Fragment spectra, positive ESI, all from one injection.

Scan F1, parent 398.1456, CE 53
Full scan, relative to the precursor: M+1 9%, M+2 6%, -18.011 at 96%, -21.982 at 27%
381.1765, Intensität 15
380.1335, Intensität 25 <C18H22NO8+ (loss of H2O)>
235.0607, Intensität 26 <C12H11O5+>
218.0814, Intensität 21 <C12H12NO3+>
200.0712, Intensität 14 <C12H10NO2+>
195.1135, Intensität 16
127.0393, Intensität 51 <C6H7O3+>
116.0706, Intensität 20 <C5H10NO2+>
111.0443, Intensität 23 <C6H7O2+>
95.0492, Intensität 25 <C6H7O+>
91.0544, Intensität 28 <C7H7+>
84.0809, Intensität 57 <C5H10N+>
81.0337, Intensität 31 <C5H5O+>
80.0497, Intensität 17 <C5H6N+>
79.0544, Intensität 21 <C6H7+>
70.0653, Intensität 100 <C4H8N+>
67.0545, Intensität 21 <C5H7+>
65.0387, Intensität 16 <C5H5+>
-> The ion is best explained as C18H24NO9+. It comes off at 473 s.

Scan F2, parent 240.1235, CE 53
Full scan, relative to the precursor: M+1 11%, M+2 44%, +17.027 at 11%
240.1236, Intensität 50 <C12H18NO4+ precursor>
223.1080, Intensität 6
222.1118, Intensität 7
222.0767, Intensität 6
194.0816, Intensität 10 <C10H12NO3+ (loss of C2H6O)>
167.0343, Intensität 52 <C8H7O4+ (loss of C4H11N)>
130.0865, Intensität 31 <C6H12NO2+>
127.0392, Intensität 6 <C6H7O3+>
126.0552, Intensität 14 <C6H8NO2+>
112.0475, Intensität 7
111.0442, Intensität 100 <C6H7O2+>
110.0603, Intensität 6 <C6H8NO+>
101.0235, Intensität 23 <C4H5O3+>
98.0602, Intensität 10 <C5H8NO+>
84.0808, Intensität 6 <C5H10N+>
83.0493, Intensität 23 <C5H7O+>
70.0653, Intensität 19 <C4H8N+>
65.0388, Intensität 12 <C5H5+>
-> Ion C12H18NO4+, likely [M+H]+ of C12H17NO4; structure open. It comes off at 469 s.

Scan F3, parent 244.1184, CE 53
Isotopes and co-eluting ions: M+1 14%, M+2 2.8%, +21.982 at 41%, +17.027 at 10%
244.1177, Intensität 100 <C11H18NO5+ precursor>
226.1076, Intensität 35 <C11H16NO4+ (loss of H2O)>
225.1239, Intensität 19
208.0976, Intensität 13 <C11H14NO3+ (loss of 2 H2O)>
207.1135, Intensität 13
198.1129, Intensität 21 <C10H16NO3+ (loss of CH2O2)>
189.1029, Intensität 15
180.1021, Intensität 8 <C10H14NO2+ (loss of CH2O2 + H2O)>
147.0918, Intensität 9
142.0865, Intensität 10 <C7H12NO2+>
127.0393, Intensität 9 <C6H7O3+>
112.0759, Intensität 8 <C6H10NO+>
110.0602, Intensität 17 <C6H8NO+>
96.0445, Intensität 9 <C5H6NO+>
95.0493, Intensität 9 <C6H7O+>
83.0492, Intensität 9 <C5H7O+>
81.0336, Intensität 23 <C5H5O+>
70.0653, Intensität 9 <C4H8N+>
-> Tentative composition C11H18NO5+. It comes off at 469 s.

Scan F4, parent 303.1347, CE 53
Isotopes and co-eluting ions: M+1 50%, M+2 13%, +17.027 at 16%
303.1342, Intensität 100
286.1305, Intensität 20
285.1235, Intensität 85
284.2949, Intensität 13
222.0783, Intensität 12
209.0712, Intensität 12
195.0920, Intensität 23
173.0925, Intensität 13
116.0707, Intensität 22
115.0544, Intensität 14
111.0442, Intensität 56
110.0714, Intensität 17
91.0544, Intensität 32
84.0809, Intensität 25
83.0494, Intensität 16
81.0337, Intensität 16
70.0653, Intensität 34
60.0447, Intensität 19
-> Unassigned. It comes off at 473 s.

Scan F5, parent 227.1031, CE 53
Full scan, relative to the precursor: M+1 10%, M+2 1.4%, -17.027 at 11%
227.1029, Intensität 49 <C10H15N2O4+ precursor>
209.1653, Intensität 8
209.0928, Intensität 14 <C10H13N2O3+ (loss of H2O)>
208.0965, Intensität 7
181.0975, Intensität 15 <C9H13N2O2+ (loss of CH2O2)>
180.0660, Intensität 9 <C9H10NO3+ (loss of CH5NO)>
166.0978, Intensität 6
133.0321, Intensität 6
126.0551, Intensität 8 <C6H8NO2+>
117.0741, Intensität 5
116.0707, Intensität 100 <C5H10NO2+>
110.0601, Intensität 11 <C6H8NO+>
100.1121, Intensität 40
84.0445, Intensität 85 <C4H6NO+>
82.0652, Intensität 7
79.0543, Intensität 5
70.0653, Intensität 77 <C4H8N+>
56.0497, Intensität 5 <C3H6N+>
-> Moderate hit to PyroGlu-Pro, O=C1CCC(C(=O)N2CCCC2C(=O)O)N1; C10H14N2O4 as [M+H]+. The formula is firmer than the structure. Class: Organic acids and derivatives / Carboxylic acids and derivatives. It comes off at 469 s.

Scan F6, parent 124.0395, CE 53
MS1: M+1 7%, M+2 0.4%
124.0395, Intensität 100 <C6H6NO2+ precursor>
107.0605, Intensität 2
97.0478, Intensität 1
96.0445, Intensität 16 <C5H6NO+ (loss of CO)>
81.0530, Intensität 1
80.0496, Intensität 22 <C5H6N+ (loss of CO2)>
78.0339, Intensität 3 <C5H4N+ (loss of CH2O2)>
53.0388, Intensität 1 <C4H5+ (loss of C2HNO2)>
-> [M+H]+ of nicotinic acid (C6H5NO2); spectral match. O=C(O)c1cccnc1 Alternative with the same formula: Isonicotinic acid (O=C(O)c1ccncc1). It comes off at 468 s.

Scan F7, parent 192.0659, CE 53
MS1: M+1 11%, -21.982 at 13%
174.0554, Intensität 8 <C10H8NO2+ (loss of H2O)>
147.0638, Intensität 13
146.0603, Intensität 100 <C9H8NO+ (loss of CH2O2)>
132.0446, Intensität 5 <C8H6NO+ (loss of C2H4O2)>
128.0497, Intensität 21 <C9H6N+ (loss of CH2O2 + H2O)>
91.0543, Intensität 6 <C7H7+>
-> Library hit: (2-oxo-2,3-dihydro-1H-indol-3-yl)acetic acid; C10H9NO3; [M+H]+; O=C(O)CC1C(=O)Nc2ccccc21. Ambiguous: 2-oxo-1,2,3,4-tetrahydroquinoline-4-carboxylic acid (O=C1CC(C(=O)O)c2ccccc2N1) fits too. Class: Indoles and derivatives. It comes off at 475 s.

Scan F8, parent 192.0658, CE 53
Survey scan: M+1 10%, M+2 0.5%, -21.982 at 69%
174.0554, Intensität 9 <C10H8NO2+ (loss of H2O)>
147.0638, Intensität 11
146.0603, Intensität 100 <C9H8NO+ (loss of CH2O2)>
133.1013, Intensität 4
132.0452, Intensität 5 <C8H6NO+ (loss of C2H4O2)>
128.0497, Intensität 21 <C9H6N+ (loss of CH2O2 + H2O)>
91.0543, Intensität 8 <C7H7+>
-> Neutral formula C10H9NO3 ([M+H]+); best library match (2-oxo-2,3-dihydro-1H-indol-3-yl)acetic acid, SMILES O=C(O)CC1C(=O)Nc2ccccc21. Ambiguous: 2-oxo-1,2,3,4-tetrahydroquinoline-4-carboxylic acid (O=C1CC(C(=O)O)c2ccccc2N1) fits too. (Organoheterocyclic compounds / Indoles and derivatives). It comes off at 468 s.

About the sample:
Source given for the study: Mus musculus
Acquired on: Thermo Q Exactive Orbitrap
Run details: material: Feces; chromatography: HILIC; Merck SeQuant ZIC-pHILIC (150 x 2.1mm,5um)
Study: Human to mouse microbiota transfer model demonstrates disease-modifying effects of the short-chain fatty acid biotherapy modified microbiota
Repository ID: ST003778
